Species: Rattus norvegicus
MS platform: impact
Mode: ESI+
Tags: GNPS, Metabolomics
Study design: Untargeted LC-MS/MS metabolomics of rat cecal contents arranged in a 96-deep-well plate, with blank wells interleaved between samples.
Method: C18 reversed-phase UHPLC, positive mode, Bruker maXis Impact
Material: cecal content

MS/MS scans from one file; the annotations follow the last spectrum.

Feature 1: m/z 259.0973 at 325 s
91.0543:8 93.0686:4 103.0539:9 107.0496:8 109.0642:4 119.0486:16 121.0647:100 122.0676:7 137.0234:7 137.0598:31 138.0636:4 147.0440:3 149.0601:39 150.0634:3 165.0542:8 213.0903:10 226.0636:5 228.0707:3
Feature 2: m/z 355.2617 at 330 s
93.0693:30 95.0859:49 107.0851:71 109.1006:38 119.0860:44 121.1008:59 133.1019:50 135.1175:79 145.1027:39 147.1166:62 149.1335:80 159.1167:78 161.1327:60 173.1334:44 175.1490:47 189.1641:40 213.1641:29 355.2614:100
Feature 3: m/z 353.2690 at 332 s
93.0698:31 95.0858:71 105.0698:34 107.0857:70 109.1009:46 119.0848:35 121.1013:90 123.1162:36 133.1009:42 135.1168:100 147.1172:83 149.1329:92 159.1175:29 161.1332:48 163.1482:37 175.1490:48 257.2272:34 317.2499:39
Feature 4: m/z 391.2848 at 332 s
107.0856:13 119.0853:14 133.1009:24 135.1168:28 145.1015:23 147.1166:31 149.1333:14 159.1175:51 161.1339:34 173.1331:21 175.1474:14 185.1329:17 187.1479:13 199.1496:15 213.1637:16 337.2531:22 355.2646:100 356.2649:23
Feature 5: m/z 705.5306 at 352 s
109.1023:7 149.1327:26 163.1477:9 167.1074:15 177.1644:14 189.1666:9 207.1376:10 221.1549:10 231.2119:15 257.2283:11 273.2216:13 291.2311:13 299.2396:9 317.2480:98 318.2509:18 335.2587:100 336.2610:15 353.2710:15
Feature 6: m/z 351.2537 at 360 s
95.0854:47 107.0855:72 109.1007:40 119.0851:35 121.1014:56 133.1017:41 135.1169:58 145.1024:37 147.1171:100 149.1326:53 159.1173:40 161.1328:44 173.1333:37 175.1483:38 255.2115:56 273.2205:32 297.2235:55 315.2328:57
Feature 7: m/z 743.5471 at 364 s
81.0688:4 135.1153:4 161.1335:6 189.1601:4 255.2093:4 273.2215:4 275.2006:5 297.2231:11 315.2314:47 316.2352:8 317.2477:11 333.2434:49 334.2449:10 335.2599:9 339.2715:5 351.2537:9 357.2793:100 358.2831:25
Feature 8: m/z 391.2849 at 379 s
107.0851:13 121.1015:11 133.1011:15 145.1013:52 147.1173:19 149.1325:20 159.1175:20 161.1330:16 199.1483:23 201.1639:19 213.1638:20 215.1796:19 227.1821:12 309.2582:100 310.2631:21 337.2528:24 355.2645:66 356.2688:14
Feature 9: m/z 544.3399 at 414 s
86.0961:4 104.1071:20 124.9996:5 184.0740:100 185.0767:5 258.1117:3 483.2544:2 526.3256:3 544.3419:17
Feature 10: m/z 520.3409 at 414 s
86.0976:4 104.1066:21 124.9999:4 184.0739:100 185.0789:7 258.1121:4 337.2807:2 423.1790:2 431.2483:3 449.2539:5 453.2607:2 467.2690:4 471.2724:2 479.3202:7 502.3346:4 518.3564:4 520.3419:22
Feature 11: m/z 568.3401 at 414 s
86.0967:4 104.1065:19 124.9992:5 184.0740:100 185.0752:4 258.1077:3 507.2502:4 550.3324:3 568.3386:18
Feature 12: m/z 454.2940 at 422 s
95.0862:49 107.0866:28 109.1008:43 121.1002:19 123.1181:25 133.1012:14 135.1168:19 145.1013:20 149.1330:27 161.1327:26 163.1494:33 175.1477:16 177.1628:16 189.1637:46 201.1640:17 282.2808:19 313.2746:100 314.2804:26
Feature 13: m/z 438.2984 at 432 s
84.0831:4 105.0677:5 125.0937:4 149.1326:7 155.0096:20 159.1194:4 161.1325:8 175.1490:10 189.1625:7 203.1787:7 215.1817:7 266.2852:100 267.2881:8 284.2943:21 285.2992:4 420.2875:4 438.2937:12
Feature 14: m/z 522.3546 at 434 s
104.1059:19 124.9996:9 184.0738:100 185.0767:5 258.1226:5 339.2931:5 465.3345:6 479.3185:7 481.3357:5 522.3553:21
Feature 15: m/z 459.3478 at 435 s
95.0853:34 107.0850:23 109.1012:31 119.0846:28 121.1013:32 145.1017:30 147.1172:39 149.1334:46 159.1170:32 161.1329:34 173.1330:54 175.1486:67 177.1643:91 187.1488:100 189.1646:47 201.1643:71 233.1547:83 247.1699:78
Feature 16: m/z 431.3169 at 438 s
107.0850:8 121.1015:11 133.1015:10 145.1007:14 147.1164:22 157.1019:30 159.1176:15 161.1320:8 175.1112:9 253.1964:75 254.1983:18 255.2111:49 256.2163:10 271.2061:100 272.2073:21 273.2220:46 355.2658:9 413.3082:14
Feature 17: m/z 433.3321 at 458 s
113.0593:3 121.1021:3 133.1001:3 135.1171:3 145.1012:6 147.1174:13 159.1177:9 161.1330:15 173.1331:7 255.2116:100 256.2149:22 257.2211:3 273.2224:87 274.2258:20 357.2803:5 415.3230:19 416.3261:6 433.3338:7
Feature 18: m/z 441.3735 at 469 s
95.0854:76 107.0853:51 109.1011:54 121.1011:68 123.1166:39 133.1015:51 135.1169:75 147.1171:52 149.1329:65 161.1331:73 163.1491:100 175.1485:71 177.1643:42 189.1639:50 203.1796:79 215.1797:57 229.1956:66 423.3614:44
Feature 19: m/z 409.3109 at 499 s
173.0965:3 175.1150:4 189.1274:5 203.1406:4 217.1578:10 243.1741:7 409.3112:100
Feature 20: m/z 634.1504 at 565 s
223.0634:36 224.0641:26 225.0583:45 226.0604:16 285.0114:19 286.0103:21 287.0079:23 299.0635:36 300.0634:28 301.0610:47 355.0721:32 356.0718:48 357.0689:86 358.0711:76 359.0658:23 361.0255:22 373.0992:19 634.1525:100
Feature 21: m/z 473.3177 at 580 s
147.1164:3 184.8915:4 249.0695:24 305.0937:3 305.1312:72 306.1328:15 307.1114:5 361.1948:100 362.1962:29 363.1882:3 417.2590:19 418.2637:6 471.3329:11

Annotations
1 (259.0973): Fragment formulas: 149.0601 C9H9O2+, 137.0598 C8H9O2+, 121.0647 C8H9O+. Best structure, with high confidence: O-Desmethylangolensin, CC(C(=O)c1ccc(O)cc1O)c1ccc(O)cc1 (C15H14O4, [M+H]+). Likely class: Stilbenes.
Possible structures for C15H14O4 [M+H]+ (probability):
- O-Desmethylangolensin, CC(C(=O)c1ccc(O)cc1O)c1ccc(O)cc1 92%
- not listed 8%
2 (355.2617): Fragments: 161.1327 C12H17+, 159.1167 C12H15+, 149.1335 C11H17+, 147.1166 C11H15+, 135.1175 C10H15+, 107.0851 C8H11+. Composition C24H35O2+; not identified further. Likely class: Steroids and steroid derivatives. May be an in-source fragment.
3 (353.2690): Fragment formulas: 149.1329 C11H17+, 147.1172 C11H15+, 135.1168 C10H15+, 121.1013 C9H13+. Likely formula C21H36O4 ([M+H]+, ion C21H37O4+).
4 (391.2848): Main product ions: 355.2646 C24H35O2+, 159.1175 C12H15+, 147.1166 C11H15+, 135.1168 C10H15+. Likely formula C24H38O4 ([M+H]+, ion C24H39O4+). Likely class: Steroids and steroid derivatives.
Possible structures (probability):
- CC(CCC(=O)O)C1CCC2C3CC(=O)C4CC(O)CCC4(C)C3CCC12C as [M+H]+ 16%
- 3beta,7beta-Dihydroxychol-5-en-24-oic Acid, CC(CCC(=O)O)C1CCC2C3C(O)C=C4CC(O)CCC4(C)C3CCC12C as [M+H]+ 6%
- Muricholic acid, CC(CCC(=O)O)C1CCC2C3C(O)C(O)C4CC(O)CCC4(C)C3CCC12C as [M+H-H2O]+ 4%
- 12alpha-hydroxy-3-oxo-5beta-cholan-24-oate, CC(CCC(=O)O)C1CCC2C3CCC4CC(=O)CCC4(C)C3CC(O)C12C as [M+H]+ 4%
- not listed 70%
5 (705.5306): Composition C42H73O8+; not identified further.
6 (351.2537): Likely formula C21H34O4 ([M+H]+, ion C21H35O4+).
7 (743.5471): Not annotated.
8 (391.2849): 12-Ketolithocholic acid, C24H38O4, [M+H]+, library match (level 2). SMILES CC(CCC(=O)O)C1CCC2C3CCC4CC(O)CCC4(C)C3CC(=O)C12C. (Lipids and lipid-like molecules > Steroids and steroid derivatives)
9 (544.3399): Assigned ions: 184.0740 C5H15NO4P+, 124.9996 C2H6O4P+, 104.1071 C5H14NO+. Lipid: LPC 20:4 (C28H50NO7P, [M+H]+).
10 (520.3409): Fragment formulas: 184.0739 C5H15NO4P+, 124.9999 C2H6O4P+, 104.1066 C5H14NO+. LPC 18:2, C26H50NO7P, [M+H]+; lysophosphatidylcholine by its class-specific fragments. Double-bond position and branching are not determined.
11 (568.3401): Fragments: 184.0740 C5H15NO4P+, 124.9992 C2H6O4P+, 104.1065 C5H14NO+. Fragments are those of a lysophosphatidylcholine. Mass fits LPC 22:6, C30H50NO7P, as [M+H]+.
12 (454.2940): Lipid: LPE 16:0 (C21H44NO7P, [M+H]+).
13 (438.2984): Likely formula C21H44NO6P ([M+H]+, ion C21H45NO6P+). Likely class: Glycerophospholipids.
14 (522.3546): Assigned ions: 465.3345 C24H50O6P+, 184.0738 C5H15NO4P+, 124.9996 C2H6O4P+. [M+H]+ of LPC 18:1, C26H52NO7P (rule-based lipid annotation). Double-bond position and branching are not determined.
15 (459.3478): Likely formula C29H46O4 ([M+H]+, ion C29H47O4+). Likely class: Prenol lipids.
16 (431.3169): Peaks explained: 273.2220 C19H29O+, 271.2061 C19H27O+, 255.2111 C19H27+, 253.1964 C19H25+. Likely formula C27H42O4 ([M+H]+, ion C27H43O4+). Likely class: Steroids and steroid derivatives.
Possible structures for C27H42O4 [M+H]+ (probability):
- Isonarthogenin, CC1C2C(CC3C4CC=C5CC(O)CCC5(C)C4CCC32C)OC12CCC(CO)CO2 5%
- CC1C2C(CC3C4CCC5CC(O)CCC5(C)C4C=CC32C)OC12CCC(C)(O)CO2 5%
- CC(C=O)CCC1(O)OC2CC3C4CC=C5CC(O)CCC5(C)C4CCC3(C)C2C1C 4%
- Nuatigenin, CC1C2C(CC3C4CC=C5CC(O)CCC5(C)C4CCC32C)OC12CCC(C)(CO)O2 3%
- CC(CCC1OC2CC3C4CC=C5CC(O)CCC5(C)C4CCC3(C)C2C1C)C(=O)O 3%
- not listed 80%
17 (433.3321): Assigned ions: 273.2224 C19H29O+, 255.2116 C19H27+. Composition C27H45O4+; not identified further.
18 (441.3735): Main product ions: 203.1796 C15H23+, 175.1485 C13H19+, 163.1491 C12H19+, 161.1331 C12H17+, 135.1169 C10H15+, 95.0854 C7H11+. Composition C30H49O2+; not identified further. Likely class: Prenol lipids.
19 (409.3109): Composition C28H41O2+; not identified further.
Possible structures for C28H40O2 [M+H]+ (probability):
- CC1CC(=O)CC2(C)C1CCC1(C)C2CC=C2C3=C(CCC(C)(C)C3=O)CCC21C 21%
- CC1(C)CC(=O)C2=C(C1)C1=CCC3C(C)(CCC4C(C)(C)C(=O)CCC43C)C1CC2 17%
- CC(C)c1cc2c(c(C(C)C)c1O)CCC1C3CCC4(C)CCC(=O)C34CCC21C 4%
- not listed 58%
20 (634.1504): Unassigned.
21 (473.3177): Likely formula C29H45O3P ([M+H]+, ion C29H46O3P+). Likely class: Benzene and substituted derivatives.
Possible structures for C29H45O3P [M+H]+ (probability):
- CC(C)(C)c1ccc(OP(C)(=O)Oc2ccc(C(C)(C)C)cc2C(C)(C)C)c(C(C)(C)C)c1 25%
- bis(2,4-ditert-butylphenyl) methyl phosphite, COP(Oc1ccc(C(C)(C)C)cc1C(C)(C)C)Oc1ccc(C(C)(C)C)cc1C(C)(C)C 14%
- Cc1cc(C(C)(C)C)c(OP(O)Oc2ccc(C(C)(C)C)cc2C(C)(C)C)c(C(C)(C)C)c1 11%
- not listed 50%
